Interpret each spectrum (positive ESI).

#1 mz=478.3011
83.0857:129 [C6H11+] 97.1013:644 [C7H13+] 107.0857:254 [C8H11+] 125.0962:999 [C8H13O+] 135.0806:221 [C9H11O+] 153.0910:211 [C9H13O2+] 171.1018:201 [C9H15O3+] 189.1123:787 [C9H17O4+] 217.1438:313 [C11H21O4+] 227.1281:885 [C12H19O4+] 245.1385:825 [C12H21O5+] 273.1698:439 [C14H25O5+] 397.2238:84 [C21H33O7+ (C2H11NO2 lost)] 443.2644:493 [C23H39O8+ (H2O + NH3 lost)]
Annotation?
C23H44NO9+; most likely C23H40O9 as [M+NH4]+. No structure assigned. Likely class: Glycerolipids. Retention 309 s.
Chance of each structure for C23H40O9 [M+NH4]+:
- CCOC(=O)CCCCCCCC(=O)OCC(O)COC(=O)CCCCCCCC(=O)O (in silico) (0.08)
- CCOC(=O)CCCCCCCC(=O)OCC(CO)OC(=O)CCCCCCCC(=O)O (in silico) (0.06)
- CCOC(=O)CCCCCCCC(=O)OC(CO)COC(=O)CCCCCCCC(=O)O (in silico) (0.03)
- not listed (0.83)

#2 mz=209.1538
85.0286:999 [C4H5O2+ (C9H16 lost)] 85.0650:320 [C5H9O+ (C8H12O lost)] 93.0699:181 [C7H9+ (C6H12O2 lost)] 95.0856:180 [C7H11+ (C6H10O2 lost)] 99.0440:217 [C5H7O2+ (C8H14 lost)] 107.0857:213 [C8H11+ (C5H10O2 lost)] 109.1013:339 [C8H13+ (C5H8O2 lost)] 121.1012:137 [C9H13+ (C4H8O2 lost)] 123.0808:188 [C8H11O+ (C5H10O lost)] 133.1014:186 [C10H13+ (C3H8O2 lost)] 135.1170:140 [C10H15+ (C3H6O2 lost)] 151.1121:298 [C10H15O+ (C3H6O lost)] 191.1434:132 [C13H19O+ (H2O lost)] 209.1536:369 [C13H21O2+ (precursor)]
Annotation?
Composition C13H21O2+; not identified further. Retention 310 s.

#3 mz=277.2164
79.0545:227 [C6H7+ (C12H22O2 lost)] 81.0702:365 [C6H9+ (C12H20O2 lost)] 93.0700:609 [C7H9+ (C11H20O2 lost)] 95.0856:317 [C7H11+ (C11H18O2 lost)] 105.0699:249 [C8H9+ (C10H20O2 lost)] 107.0856:363 [C8H11+ (C10H18O2 lost)] 109.1013:245 [C8H13+ (C10H16O2 lost)] 119.0858:270 [C9H11+ (C9H18O2 lost)] 121.1012:391 [C9H13+ (C9H16O2 lost)] 133.1012:255 [C10H13+ (C8H16O2 lost)] 135.1167:262 [C10H15+ (C8H14O2 lost)] 149.1326:249 [C11H17+ (C7H12O2 lost)] 259.2054:204 [C18H27O+ (H2O lost)] 277.2164:999 [C18H29O2+ (precursor)]
What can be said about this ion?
Composition C18H29O2+; not identified further. Retention 311 s.

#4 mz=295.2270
81.0701:436 [C6H9+] 93.0700:315 [C7H9+] 95.0492:260 [C6H7O+] 95.0855:402 [C7H11+] 105.0700:231 [C8H9+ (C10H22O3 lost)] 107.0856:367 [C8H11+ (C10H20O3 lost)] 109.1012:226 [C8H13+ (C10H18O3 lost)] 125.0961:262 [C8H13O+ (C10H18O2 lost)] 133.0649:999 [C9H9O+ (C9H22O2 lost)] 133.1012:269 [C10H13+ (C8H18O3 lost)] 151.1119:344 [C10H15O+ (C8H16O2 lost)] 165.1272:303 [C11H17O+ (C7H14O2 lost)] 277.2165:652 [C18H29O2+ (H2O lost)] 295.2266:718 [C18H31O3+ (precursor)]
Identity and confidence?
C18H31O3+; most likely C18H30O3 as [M+H]+. No structure assigned. Retention 312 s.

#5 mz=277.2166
79.0545:176 [C6H7+ (C12H22O2 lost)] 81.0701:253 [C6H9+ (C12H20O2 lost)] 93.0700:380 [C7H9+ (C11H20O2 lost)] 95.0855:180 [C7H11+ (C11H18O2 lost)] 105.0700:134 [C8H9+ (C10H20O2 lost)] 107.0856:300 [C8H11+ (C10H18O2 lost)] 119.0856:138 [C9H11+ (C9H18O2 lost)] 121.1013:220 [C9H13+ (C9H16O2 lost)] 133.1013:166 [C10H13+ (C8H16O2 lost)] 135.1169:212 [C10H15+ (C8H14O2 lost)] 147.1169:143 [C11H15+ (C7H14O2 lost)] 149.1327:165 [C11H17+ (C7H12O2 lost)] 259.2057:132 [C18H27O+ (H2O lost)] 277.2165:999 [C18H29O2+ (precursor)]
Which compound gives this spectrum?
Composition C18H29O2+; not identified further. Retention 316 s.

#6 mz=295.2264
79.0545:467 [C6H7+] 81.0701:999 [C6H9+] 83.0857:403 [C6H11+] 93.0700:846 [C7H9+] 95.0493:429 [C6H7O+] 95.0856:725 [C7H11+] 105.0700:415 [C8H9+ (C10H22O3 lost)] 107.0856:656 [C8H11+ (C10H20O3 lost)] 109.1013:420 [C8H13+ (C10H18O3 lost)] 121.1012:465 [C9H13+ (C9H18O3 lost)] 133.1012:468 [C10H13+ (C8H18O3 lost)] 179.1432:555 [C12H19O+ (C6H12O2 lost)] 277.2162:896 [C18H29O2+ (H2O lost)] 295.2268:850 [C18H31O3+ (precursor)]
Which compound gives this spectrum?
Composition C18H31O3+; not identified further. Retention 318 s.

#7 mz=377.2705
81.0700:646 [C6H9+] 93.0700:746 [C7H9+] 95.0857:826 [C7H11+] 99.0440:999 [C5H7O2+] 105.0701:651 [C8H9+] 107.0856:776 [C8H11+] 109.1013:544 [C8H13+] 119.0858:560 [C9H11+] 123.0805:647 [C8H11O+] 125.0963:754 [C8H13O+] 133.1012:751 [C10H13+] 145.1012:640 [C11H13+] 149.0964:676 [C10H13O+] 377.2692:759 [C23H37O4+ (precursor)]
What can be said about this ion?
Tentative composition C23H37O4+. Retention 320 s.

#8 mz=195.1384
79.0546:237 [C6H7+ (C6H12O2 lost)] 81.0702:999 [C6H9+ (C6H10O2 lost)] 85.0651:466 [C5H9O+ (C7H10O lost)] 93.0700:698 [C7H9+ (C5H10O2 lost)] 95.0856:283 [C7H11+ (C5H8O2 lost)] 101.0599:378 [C5H9O2+ (C7H10 lost)] 107.0855:500 [C8H11+ (C4H8O2 lost)] 121.1012:312 [C9H13+ (C3H6O2 lost)] 135.1169:717 [C10H15+ (C2H4O2 lost)] 149.1328:287 [C11H17+ (CH2O2 lost)] 151.1119:252 [C10H15O+ (C2H4O lost)] 159.1170:588 [C12H15+ (2 H2O lost)] 177.1277:305 [C12H17O+ (H2O lost)] 195.1382:511 [C12H19O2+ (precursor)]
What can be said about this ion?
Composition C12H19O2+; not identified further. Retention 320 s.

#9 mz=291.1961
85.0650:338 [C5H9O+] 93.0700:198 [C7H9+ (C11H18O3 lost)] 95.0493:219 [C6H7O+ (C12H20O2 lost)] 95.0856:194 [C7H11+ (C11H16O3 lost)] 107.0854:174 [C8H11+ (C10H16O3 lost)] 109.0648:191 [C7H9O+ (C11H18O2 lost)] 109.1014:183 [C8H13+ (C10H14O3 lost)] 119.0854:188 [C9H11+ (C9H16O3 lost)] 127.1120:194 [C8H15O+ (C10H12O2 lost)] 137.0963:186 [C9H13O+ (C9H14O2 lost)] 187.1120:315 [C13H15O+ (C5H12O2 lost)] 245.1908:209 [C17H25O+ (CH2O2 lost)] 273.1855:305 [C18H25O2+ (H2O lost)] 291.1956:999 [C18H27O3+ (precursor)]
Identity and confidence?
Composition C18H27O3+; not identified further. Retention 321 s.

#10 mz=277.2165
79.0545:302 [C6H7+ (C12H22O2 lost)] 81.0701:350 [C6H9+ (C12H20O2 lost)] 91.0543:224 [C7H7+ (C11H22O2 lost)] 93.0699:602 [C7H9+ (C11H20O2 lost)] 95.0856:310 [C7H11+ (C11H18O2 lost)] 105.0700:193 [C8H9+ (C10H20O2 lost)] 107.0856:449 [C8H11+ (C10H18O2 lost)] 119.0856:220 [C9H11+ (C9H18O2 lost)] 121.1012:281 [C9H13+ (C9H16O2 lost)] 133.1010:210 [C10H13+ (C8H16O2 lost)] 135.1168:271 [C10H15+ (C8H14O2 lost)] 147.1169:215 [C11H15+ (C7H14O2 lost)] 149.1324:182 [C11H17+ (C7H12O2 lost)] 277.2164:999 [C18H29O2+ (precursor)]
What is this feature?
Composition C18H29O2+; not identified further. Retention 322 s.

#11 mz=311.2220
81.0700:224 [C6H9+] 83.0856:165 [C6H11+] 93.0699:271 [C7H9+] 95.0493:241 [C6H7O+] 95.0853:334 [C7H11+] 97.1012:228 [C7H13+] 107.0856:280 [C8H11+] 109.1011:430 [C8H13+] 119.0854:235 [C9H11+ (C9H20O4 lost)] 125.0962:301 [C8H13O+ (C10H18O3 lost)] 137.0963:386 [C9H13O+ (C9H18O3 lost)] 235.0519:439 275.2003:277 [C18H27O2+ (2 H2O lost)] 293.2111:999 [C18H29O3+ (H2O lost)]
What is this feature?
Composition C18H31O4+; not identified further. Retention 328 s.

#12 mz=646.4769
85.1013:173 [C6H13+] 87.0443:82 [C4H7O2+] 89.0599:999 [C4H9O2+] 117.0914:77 [C6H13O2+] 127.1484:29 [C9H19+] 131.0704:26 [C6H11O3+] 133.0859:438 [C6H13O3+] 171.1741:43 177.1126:147 [C8H17O4+] 215.2007:54 [C13H27O2+] 227.1285:41 259.2274:34 [C15H31O3+] 629.4473:66 [C31H65O12+ (NH3 lost)] 646.4808:29 [C31H68NO12+ (precursor)]
Annotation?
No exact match. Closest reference: Polidocanol, CCCCCCCCCCCCOCCOCCOCCOCCOCCOCCOCCOCCOCCO ([M+NH4]+ 600.4681), shifted by +46.0055 (+CH2O2). So [M+NH4]+ of C31H64O12. The link is tentative. Retention 333 s.

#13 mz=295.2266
79.0544:145 [C6H7+] 81.0701:293 [C6H9+] 93.0700:311 [C7H9+] 95.0490:171 [C6H7O+] 95.0856:298 [C7H11+] 99.0804:227 [C6H11O+ (C12H20O2 lost)] 107.0855:221 [C8H11+ (C10H20O3 lost)] 109.1013:206 [C8H13+ (C10H18O3 lost)] 119.0853:168 [C9H11+ (C9H20O3 lost)] 121.1012:224 [C9H13+ (C9H18O3 lost)] 137.0962:155 [C9H13O+ (C9H18O2 lost)] 151.1119:387 [C10H15O+ (C8H16O2 lost)] 277.2166:873 [C18H29O2+ (H2O lost)] 295.2270:999 [C18H31O3+ (precursor)]
Which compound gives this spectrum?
C18H31O3+; most likely C18H30O3 as [M+H]+. No structure assigned. Retention 334 s.

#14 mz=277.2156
79.0545:487 [C6H7+ (C12H22O2 lost)] 81.0701:368 [C6H9+ (C12H20O2 lost)] 93.0700:865 [C7H9+ (C11H20O2 lost)] 95.0857:311 [C7H11+ (C11H18O2 lost)] 105.0698:170 [C8H9+ (C10H20O2 lost)] 107.0856:526 [C8H11+ (C10H18O2 lost)] 109.1015:163 [C8H13+ (C10H16O2 lost)] 119.0855:159 [C9H11+ (C9H18O2 lost)] 121.1013:566 [C9H13+ (C9H16O2 lost)] 133.1012:232 [C10H13+ (C8H16O2 lost)] 135.1168:667 [C10H15+ (C8H14O2 lost)] 147.1172:178 [C11H15+ (C7H14O2 lost)] 149.1327:285 [C11H17+ (C7H12O2 lost)] 277.2164:999 [C18H29O2+ (precursor)]
Best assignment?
Composition C18H29O2+; not identified further. Possibly formed in the source. Retention 334 s.

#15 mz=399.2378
81.0703:150 [C6H9+] 83.0857:233 [C6H11+] 93.0699:103 [C7H9+] 97.1013:730 [C7H13+] 107.0857:207 [C8H11+] 109.1013:999 [C8H13+] 119.0856:106 [C9H11+] 121.0648:99 [C8H9O+] 125.0962:689 [C8H13O+] 149.0963:167 [C10H13O+] 173.1175:182 [C9H17O3+] 189.1123:482 [C9H17O4+] 227.1281:316 [C12H19O4+ (C9H16O3 lost)] 399.2384:873 [C21H35O7+ (precursor)]
What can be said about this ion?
Composition C21H35O7+; not identified further. Possibly formed in the source. Retention 335 s.

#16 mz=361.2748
81.0700:420 [C6H9+] 93.0700:469 [C7H9+] 95.0856:907 [C7H11+] 107.0856:999 [C8H11+] 109.1012:580 [C8H13+] 121.1012:949 [C9H13+] 123.0805:329 [C8H11O+] 125.0964:471 [C8H13O+] 133.1013:415 [C10H13+] 135.1169:417 [C10H15+] 147.1168:436 [C11H15+] 149.1326:673 [C11H17+] 159.1167:335 [C12H15+] 189.1272:470 [C13H17O+ (C10H20O2 lost)]
Which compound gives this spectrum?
Level 3: related to the [M+H-H2O]+ ion of Lithocholic acid, CC(CCC(=O)O)C1CCC2C3CCC4CC(O)CCC4(C)C3CCC12C, with +O -CH2 (+1.9793 Da). That gives C23H37O3+. Treat the relationship as a lead only. Retention 335 s.

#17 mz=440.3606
83.0856:93 [C6H11+] 85.1012:358 [C6H13+] 87.0441:86 [C4H7O2+] 89.0598:999 [C4H9O2+] 93.0701:89 [C7H9+] 125.0964:61 [C8H13O+] 133.0860:384 [C6H13O3+] 141.1639:56 [C10H21+] 173.1525:63 177.1124:79 [C8H17O4+] 190.1504:60 283.1764:154 [C12H27O7+ (C10H23N lost)] 309.3755:56 423.3311:268 [C22H47O7+ (NH3 lost)]
Best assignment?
C22H50NO7+; most likely C22H46O7 as [M+NH4]+. No structure assigned. Likely class: Organooxygen compounds. Retention 339 s.
Chance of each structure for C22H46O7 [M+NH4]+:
- CCCCCCCCCCOCCOCCOCCOCCOCCOCCO (0.44)
- CC(C)CCCCCCCOCCOCCOCCOCCOCCOCCO (0.05)
- not listed (0.51)

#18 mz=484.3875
83.0857:86 [C6H11+] 85.1013:430 [C6H13+] 87.0443:113 [C4H7O2+] 89.0598:999 [C4H9O2+] 99.0444:53 [C5H7O2+] 109.0648:36 117.0912:62 [C6H13O2+] 133.0860:560 [C6H13O3+] 151.1119:42 [C10H15O+] 177.1122:122 [C8H17O4+] 229.2162:44 [C14H29O2+] 327.2021:74 [C14H31O8+ (C10H23N lost)] 368.3975:40 467.3561:261
Best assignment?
C24H54NO8+; most likely C24H50O8 as [M+NH4]+. No structure assigned. Retention 340 s.
Chance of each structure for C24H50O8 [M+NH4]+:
- CCCCCCCCCCOCCOCCOCCOCCOCCOCCOCCO (0.50)
- not listed (0.50)

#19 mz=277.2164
79.0542:249 [C6H7+ (C12H22O2 lost)] 81.0701:478 [C6H9+ (C12H20O2 lost)] 93.0699:512 [C7H9+ (C11H20O2 lost)] 95.0855:502 [C7H11+ (C11H18O2 lost)] 105.0700:233 [C8H9+ (C10H20O2 lost)] 107.0856:406 [C8H11+ (C10H18O2 lost)] 109.1012:216 [C8H13+ (C10H16O2 lost)] 119.0855:212 [C9H11+ (C9H18O2 lost)] 121.1012:400 [C9H13+ (C9H16O2 lost)] 133.1012:256 [C10H13+ (C8H16O2 lost)] 135.1167:374 [C10H15+ (C8H14O2 lost)] 147.1170:237 [C11H15+ (C7H14O2 lost)] 149.1325:224 [C11H17+ (C7H12O2 lost)] 277.2162:999 [C18H29O2+ (precursor)]
What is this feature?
Composition C18H29O2+; not identified further. Retention 341 s.

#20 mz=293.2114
81.0702:80 [C6H9+] 95.0493:82 [C6H7O+ (C12H22O2 lost)] 95.0853:81 [C7H11+ (C11H18O3 lost)] 105.0699:62 [C8H9+ (C10H20O3 lost)] 107.0857:86 [C8H11+ (C10H18O3 lost)] 109.1012:73 [C8H13+ (C10H16O3 lost)] 131.0853:49 [C10H11+ (C8H18O3 lost)] 149.0964:60 [C10H13O+ (C8H16O2 lost)] 151.1116:109 [C10H15O+ (C8H14O2 lost)] 159.1170:48 [C12H15+ (C6H14O3 lost)] 163.1117:54 [C11H15O+ (C7H14O2 lost)] 247.2055:87 [C17H27O+ (CH2O2 lost)] 275.2007:117 [C18H27O2+ (H2O lost)] 293.2113:999 [C18H29O3+ (precursor)]
What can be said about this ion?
Composition C18H29O3+; not identified further. Likely class: Fatty Acyls. Retention 343 s.

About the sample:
Organism listed for the study: Homo sapiens
Acquired on: Q Exactive
This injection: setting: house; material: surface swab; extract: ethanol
Project: Homechem LCMS data
Accession: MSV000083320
